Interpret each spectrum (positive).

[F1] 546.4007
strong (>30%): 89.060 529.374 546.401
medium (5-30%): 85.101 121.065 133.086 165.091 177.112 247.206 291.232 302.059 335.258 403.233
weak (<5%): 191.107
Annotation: Ion C29H56NO8+, likely [M+NH4]+ of C29H52O8; structure open. Class: Benzene and substituted derivatives. tR 912 s.
Fragment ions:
  85.101 C6H13+
  121.065 C8H9O+
  165.091 C10H13O2+
  191.107 C12H15O2+
  247.206 C17H27O+
  291.232 C19H31O2+
  403.233 C20H35O8+
  529.374 C29H53O8+
  546.401 precursor
Ranked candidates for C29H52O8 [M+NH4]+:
  CCCCCCC(C)(C)c1ccc(OCCOCCOCCOCCOCCOCCOCCO)cc1 (0.31)
  CCCCCCCCCc1ccc(OCCOCCOCCOCCOCCOCCOCCO)cc1 (0.15)
  CCC(C)CCC(CC)c1ccc(OCCOCCOCCOCCOCCOCCOCCO)cc1 (0.05)
  CC(C)CCCCCCc1ccc(OCCOCCOCCOCCOCCOCCOCCO)cc1 (0.04)
  other (0.45)

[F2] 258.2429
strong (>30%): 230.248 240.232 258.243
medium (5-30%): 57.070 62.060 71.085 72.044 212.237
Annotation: Ion C15H32NO2+, likely [M+H]+ of C15H31NO2; structure open. Class: Carboxylic acids and derivatives. tR 893 s.
Fragment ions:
  57.070 C4H9+
  62.060 C2H8NO+
  71.085 C5H11+
  72.044 C3H6NO+
  212.237 C14H30N+
  230.248 C14H32NO+
  240.232 C15H30NO+
  258.243 precursor
Ranked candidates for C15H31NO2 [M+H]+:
  CCCCCCCCCCCCN(C=O)CCO (in silico) (0.20)
  other (0.80)

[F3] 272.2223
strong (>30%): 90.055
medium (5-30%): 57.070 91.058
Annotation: Level 2: C15H29NO3 | [M+H]+ | CCCCCCCCCCCC(=O)NC(C)C(=O)O Chain isomers are possible. tR 888 s.
Fragment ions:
  57.070 C4H9+
  90.055 C3H8NO2+

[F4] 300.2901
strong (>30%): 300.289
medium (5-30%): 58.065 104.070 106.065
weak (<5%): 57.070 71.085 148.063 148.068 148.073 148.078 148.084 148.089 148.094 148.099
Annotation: Composition C18H38NO2+; not identified further. tR 854 s.
Fragment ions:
  57.070 C4H9+
  58.065 C3H8N+
  71.085 C5H11+
  104.070 C4H10NO2+
  300.289 precursor

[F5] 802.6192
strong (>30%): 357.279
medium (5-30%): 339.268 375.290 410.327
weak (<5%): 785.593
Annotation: Composition C48H84NO8+; not identified further. This ion alone may not settle the call. tR 874 s.
Fragment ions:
  339.268 C24H35O+
  357.279 C24H37O2+
  375.290 C24H39O3+
  410.327 C24H44NO4+
  785.593 C48H81O8+

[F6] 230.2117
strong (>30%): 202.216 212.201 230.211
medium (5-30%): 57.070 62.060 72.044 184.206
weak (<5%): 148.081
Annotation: Ion C13H28NO2+, likely [M+H]+ of C13H27NO2; structure open. tR 848 s.
Fragment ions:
  57.070 C4H9+
  62.060 C2H8NO+
  72.044 C3H6NO+
  184.206 C12H26N+
  202.216 C12H28NO+
  212.201 C13H26NO+
  230.211 precursor

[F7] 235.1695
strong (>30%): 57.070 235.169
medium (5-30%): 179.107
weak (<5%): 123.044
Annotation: Composition C15H23O2+; not identified further. tR 890 s.
Fragment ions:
  57.070 C4H9+
  123.044 C7H7O2+
  179.107 C11H15O2+
  235.169 precursor

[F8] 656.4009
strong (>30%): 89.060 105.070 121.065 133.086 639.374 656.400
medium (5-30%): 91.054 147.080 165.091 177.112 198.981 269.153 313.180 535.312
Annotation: Ion C34H58NO11+, likely [M+NH4]+ of C34H54O11; structure open. tR 856 s.
Fragment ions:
  89.060 C4H9O2+
  91.054 C7H7+
  105.070 C8H9+
  121.065 C8H9O+
  133.086 C6H13O3+
  147.080 C10H11O+
  165.091 C10H13O2+
  177.112 C8H17O4+
  269.153 C18H21O2+
  313.180 C20H25O3+
  535.312 C26H47O11+
  639.374 C34H55O11+
  656.400 precursor
Ranked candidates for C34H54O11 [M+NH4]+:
  CC(c1ccccc1)c1ccc(OCCOCCOCCOCCOCCOCCOCCOCCOCCOCCO)cc1 (in silico) (0.11)
  other (0.89)

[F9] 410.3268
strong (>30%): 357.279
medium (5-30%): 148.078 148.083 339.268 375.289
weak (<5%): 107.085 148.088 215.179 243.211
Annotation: Composition C24H44NO4+; not identified further. Class: Steroids and steroid derivatives. Possibly an in-source product of F5. tR 877 s.
Fragment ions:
  107.085 C8H11+
  215.179 C16H23+
  339.268 C24H35O+
  357.279 C24H37O2+
  375.289 C24H39O3+

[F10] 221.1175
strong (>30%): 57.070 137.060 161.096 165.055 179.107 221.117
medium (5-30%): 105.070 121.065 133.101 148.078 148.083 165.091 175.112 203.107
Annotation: Composition C13H17O3+; not identified further. tR 889 s.
Fragment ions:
  57.070 C4H9+
  105.070 C8H9+
  121.065 C8H9O+
  133.101 C10H13+
  137.060 C8H9O2+
  161.096 C11H13O+
  165.055 C9H9O3+
  165.091 C10H13O2+
  175.112 C12H15O+
  179.107 C11H15O2+
  203.107 C13H15O2+
  221.117 precursor

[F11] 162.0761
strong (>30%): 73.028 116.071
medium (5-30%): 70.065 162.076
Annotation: Composition C6H12NO4+; not identified further. tR 1139 s.
Fragment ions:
  70.065 C4H8N+
  73.028 C3H5O2+
  116.071 C5H10NO2+
  162.076 precursor

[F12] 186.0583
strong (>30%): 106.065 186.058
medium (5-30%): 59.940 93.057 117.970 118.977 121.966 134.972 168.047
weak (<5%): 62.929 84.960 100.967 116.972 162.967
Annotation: Ion C8H12NO2S+, likely [M+H]+ of C8H11NO2S; structure open. Class: Pyridines and derivatives. tR 1156 s.
Fragment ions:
  93.057 C6H7N+•
  106.065 C7H8N+
  168.047 C8H10NOS+
  186.058 precursor
Ranked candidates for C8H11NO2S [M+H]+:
  3-(2-methylsulfonylethyl)pyridine, CS(=O)(=O)CCc1cccnc1 (0.10)
  other (0.90)

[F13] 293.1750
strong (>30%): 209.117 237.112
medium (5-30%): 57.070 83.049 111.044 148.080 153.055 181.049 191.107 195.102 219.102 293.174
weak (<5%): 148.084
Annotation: Composition C17H25O4+; not identified further. tR 868 s.
Fragment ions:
  57.070 C4H9+
  83.049 C5H7O+
  111.044 C6H7O2+
  153.055 C8H9O3+
  181.049 C9H9O4+
  191.107 C12H15O2+
  195.102 C11H15O3+
  209.117 C12H17O3+
  219.102 C13H15O3+
  237.112 C13H17O4+
  293.174 precursor

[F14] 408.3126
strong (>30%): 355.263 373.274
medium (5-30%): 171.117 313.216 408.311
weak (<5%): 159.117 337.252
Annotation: Composition C24H42NO4+; not identified further. Class: Steroids and steroid derivatives. tR 859 s.
Fragment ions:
  159.117 C12H15+
  171.117 C13H15+
  313.216 C21H29O2+
  337.252 C24H33O+
  355.263 C24H35O2+
  373.274 C24H37O3+
  408.311 precursor
Ranked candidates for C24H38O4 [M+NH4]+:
  Apocholic acid, CC(CCC(=O)O)C1CCC2=C3CCC4CC(O)CCC4(C)C3CC(O)C21C (0.37)
  7alpha-hydroxy-3-oxo-5beta-cholan-24-oate, CC(CCC(=O)O)C1CCC2C3C(O)CC4CC(=O)CCC4(C)C3CCC12C (0.07)
  other (0.56)

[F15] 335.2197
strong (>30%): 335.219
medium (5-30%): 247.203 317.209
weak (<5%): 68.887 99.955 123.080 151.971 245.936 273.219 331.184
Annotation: Ion C18H32NaO4+, likely [M+Na]+ of C18H32O4; structure open. tR 844 s.
Fragment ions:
  123.080 C8H11O+
  247.203 C15H28NaO+
  273.219 C17H30NaO+
  317.209 C18H30NaO3+
  335.219 precursor

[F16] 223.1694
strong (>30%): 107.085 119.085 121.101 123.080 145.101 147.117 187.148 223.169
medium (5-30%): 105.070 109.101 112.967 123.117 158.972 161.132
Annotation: Ion C14H23O2+, likely [M+H]+ of C14H22O2; structure open. tR 867 s.
Fragment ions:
  105.070 C8H9+
  107.085 C8H11+
  109.101 C8H13+
  119.085 C9H11+
  121.101 C9H13+
  123.080 C8H11O+
  123.117 C9H15+
  145.101 C11H13+
  147.117 C11H15+
  161.132 C12H17+
  187.148 C14H19+
  223.169 precursor

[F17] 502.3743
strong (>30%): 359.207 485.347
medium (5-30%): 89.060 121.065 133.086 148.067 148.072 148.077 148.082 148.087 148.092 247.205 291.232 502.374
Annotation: Ion C27H52NO7+, likely [M+NH4]+ of C27H48O7; structure open. tR 913 s.
Fragment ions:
  121.065 C8H9O+
  247.205 C17H27O+
  359.207 C18H31O7+
  485.347 C27H49O7+
  502.374 precursor
Ranked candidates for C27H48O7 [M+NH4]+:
  CCCCCCCCCc1ccc(OCCOCCOCCOCCOCCOCCO)cc1 (0.13)
  CCCCCCC(C)(C)c1ccc(OCCOCCOCCOCCOCCOCCO)cc1 (0.10)
  CCCCCCCCCc1ccccc1OCCOCCOCCOCCOCCOCCO (0.08)
  other (0.69)

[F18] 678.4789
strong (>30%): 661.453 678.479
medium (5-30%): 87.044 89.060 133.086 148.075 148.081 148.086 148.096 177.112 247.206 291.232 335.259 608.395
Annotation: Ion C35H68NO11+, likely [M+NH4]+ of C35H64O11; structure open. tR 910 s.
Fragment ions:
  87.044 C4H7O2+
  89.060 C4H9O2+
  133.086 C6H13O3+
  177.112 C8H17O4+
  247.206 C17H27O+
  291.232 C19H31O2+
  335.259 C21H35O3+
  661.453 C35H65O11+
  678.479 precursor
Ranked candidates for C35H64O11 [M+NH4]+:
  CCCCCCCCCc1ccc(OCCOCCOCCOCCOCCOCCOCCOCCOCCOCCO)cc1 (0.44)
  CCCCCCCCCc1ccccc1OCCOCCOCCOCCOCCOCCOCCOCCOCCOCCO (0.14)
  CCCCCCC(C)(C)c1ccc(OCCOCCOCCOCCOCCOCCOCCOCCOCCOCCO)cc1 (0.04)
  CCC(C)CCC(CC)c1ccc(OCCOCCOCCOCCOCCOCCOCCOCCOCCOCCO)cc1 (0.03)
  other (0.35)

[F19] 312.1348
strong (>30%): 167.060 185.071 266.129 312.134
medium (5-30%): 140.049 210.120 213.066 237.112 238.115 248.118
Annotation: Ion C17H18N3O3+, likely [M+H]+ of C17H17N3O3; structure open. tR 834 s.
Fragment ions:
  140.049 C10H6N+
  167.060 C11H7N2+
  185.071 C11H9N2O+
  213.066 C12H9N2O2+
  248.118 C16H14N3+
  266.129 C16H16N3O+
  312.134 precursor
Ranked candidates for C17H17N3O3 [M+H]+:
  CC(C)C(NC(=O)c1cc2c(cn1)[nH]c1ccccc12)C(=O)O (0.31)
  CC(C)C(NC(=O)c1nccc2c1[nH]c1ccccc12)C(=O)O (in silico) (0.09)
  other (0.60)

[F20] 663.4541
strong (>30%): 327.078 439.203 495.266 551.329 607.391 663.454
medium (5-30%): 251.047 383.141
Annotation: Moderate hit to Tris(2,4-di-tert-butylphenyl)phosphate, CC(C)(C)c1ccc(OP(=O)(Oc2ccc(C(C)(C)C)cc2C(C)(C)C)Oc2ccc(C(C)(C)C)cc2C(C)(C)C)c(C(C)(C)C)c1; C42H63O4P as [M+H]+. The formula is firmer than the structure. (Organic phosphoric acids and derivatives). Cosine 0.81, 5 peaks. tR 1010 s.
Fragment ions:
  383.141 C22H24O4P+
  439.203 C26H32O4P+
  495.266 C30H40O4P+
  551.329 C34H48O4P+
  607.391 C38H56O4P+
  663.454 precursor

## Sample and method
Species: Escherichia coli
Acquired on: Orbitrap Fusion Lumos
Preparation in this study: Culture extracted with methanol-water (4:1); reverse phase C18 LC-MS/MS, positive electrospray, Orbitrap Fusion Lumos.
Study design: Escherichia coli BL21(DE3) expressing a Bifidobacterium bile salt hydrolase is grown overnight with bile acids. Two sets were tested: unconjugated cholic and deoxycholic acid (CD) and conjugated taurocholic and glycocholic acid (TG). Untreated cultures and medium-only controls are included.
Run details: strain: BL21(DE3); treatment: cholic acid and deoxycholic acid; genotype: expressing Bifidobacterium bile salt hydrolase; extract: methanol-water (4:1); bile acid set: unconjugated (CD); method: C18 reverse phase, positive ESI, Orbitrap Fusion Lumos; material: bacterial culture
Dataset: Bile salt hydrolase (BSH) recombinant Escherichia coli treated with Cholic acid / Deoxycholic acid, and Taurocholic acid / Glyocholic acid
